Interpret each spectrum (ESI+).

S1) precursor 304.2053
[186.1275]=100 (C13H16N+)
[304.2056]=29 (C22H26N+ (precursor))
Result: Composition C22H26N+; not identified further. It comes off at 21.0 min.

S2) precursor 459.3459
[85.0645]=37 (C5H9O+)
[95.0851]=38 (C7H11+)
[107.0854]=35 (C8H11+)
[133.1008]=34 (C10H13+)
[147.1168]=38 (C11H15+)
[173.1324]=34 (C13H17+)
[343.2625]=47 (C23H35O2+)
[395.3307]=33 (C28H43O+ loss of CH2O2 + H2O)
[413.3405]=33 (C28H45O2+ loss of CH2O2)
[459.3447]=100 (C29H47O4+ (precursor))
Result: Composition C29H47O4+; not identified further. It comes off at 19.3 min.

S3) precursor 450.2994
[278.1531]=12 (C19H20NO+)
[320.1640]=13 (C21H22NO2+)
[320.2007]=21 (C22H26NO+)
[335.2239]=22 (C23H29NO+•)
[338.1745]=100 (C21H24NO3+)
[362.2473]=19 (C25H32NO+ loss of C4H8O2)
[367.2133]=11 (C23H29NO3+•)
[377.2706]=19 (C26H35NO+•)
[394.2369]=58 (C25H32NO3+ loss of C4H8)
[450.2998]=52 (C29H40NO3+ (precursor))
Result: Likely formula C29H39NO3 ([M+H]+, ion C29H40NO3+). It comes off at 20.1 min.

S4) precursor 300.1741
[182.0961]=15 (C13H12N+)
[194.0961]=10 (C14H12N+)
[222.1274]=100 (C16H16N+ loss of C6H6)
[300.1742]=79 (C22H22N+ (precursor))
Result: Composition C22H22N+; not identified further. It comes off at 20.7 min.

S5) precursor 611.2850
[388.9311]=7
[421.2363]=11
[465.2252]=49 (C28H33O6+)
[508.2804]=21
[523.3057]=6 (C33H39N4O2+ loss of C2O4)
[537.2537]=7
[552.2712]=100
[565.2777]=20 (C34H37N4O4+ loss of CH2O2)
[567.2946]=65 (C34H39N4O4+ loss of CO2)
[611.2842]=40 (C35H39N4O6+ (precursor))
Result: Likely formula C35H38N4O6 ([M+H]+, ion C35H39N4O6+). Class: Tetrapyrroles and derivatives. It comes off at 19.0 min.

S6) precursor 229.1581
[145.1004]=1 (C11H13+ loss of C5H8O)
[149.0959]=1 (C10H13O+ loss of C6H8)
[159.1164]=1 (C12H15+ loss of C4H6O)
[183.1163]=1 (C14H15+ loss of C2H6O)
[187.1112]=1 (C13H15O+ loss of C3H6)
[187.1471]=1 (C14H19+ loss of C2H2O)
[201.1270]=1 (C14H17O+ loss of C2H4)
[211.1113]=1
[211.1479]=1 (C16H19+ loss of H2O)
[229.1581]=100 (C16H21O+ (precursor))
Result: Composition C16H21O+; not identified further. It comes off at 19.7 min.

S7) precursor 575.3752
[349.1827]=6 (C14H30NaO8+)
[407.1878]=36 (C16H32NaO10+)
[408.1914]=5
[517.3695]=12 (C26H54NaO8+ loss of C2H2O2)
[518.3717]=2
[575.3750]=100 (C28H56NaO10+ (precursor))
Result: Likely formula C28H56O10 ([M+Na]+, ion C28H56NaO10+). Class: Carboxylic acids and derivatives. It comes off at 19.2 min.
Candidates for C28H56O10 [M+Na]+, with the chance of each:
- CCCCCCCCCCCCOCCOCCOCCOCCOCCOCCOCCOCC(=O)O (45%)
- CCCCCCCCCCCCOC(=O)COCCOCCOCCOCCOCCOCCOCCO (in silico) (5%)
- not listed (50%)

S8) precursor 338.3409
[71.0849]=62 (C5H11+)
[81.0691]=60 (C6H9+)
[83.0852]=91 (C6H11+)
[95.0846]=61 (C7H11+)
[97.1009]=100 (C7H13+)
[114.0904]=63 (C6H12NO+)
[121.1002]=62 (C9H13+)
[149.1311]=61
[303.3023]=64
[338.3382]=86 (C22H44NO+ (precursor))
Result: [M+H]+ of FA 22:1 amide, C22H43NO. It comes off at 21.6 min.

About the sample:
Source given for the study: environmental samples
MS platform: Q Exactive
Preparation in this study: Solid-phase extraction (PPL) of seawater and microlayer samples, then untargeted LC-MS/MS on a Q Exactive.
Setting: seaspray mesocosm
Extract: solid-phase extraction (PPL)
Material: dissolved organic matter
Project: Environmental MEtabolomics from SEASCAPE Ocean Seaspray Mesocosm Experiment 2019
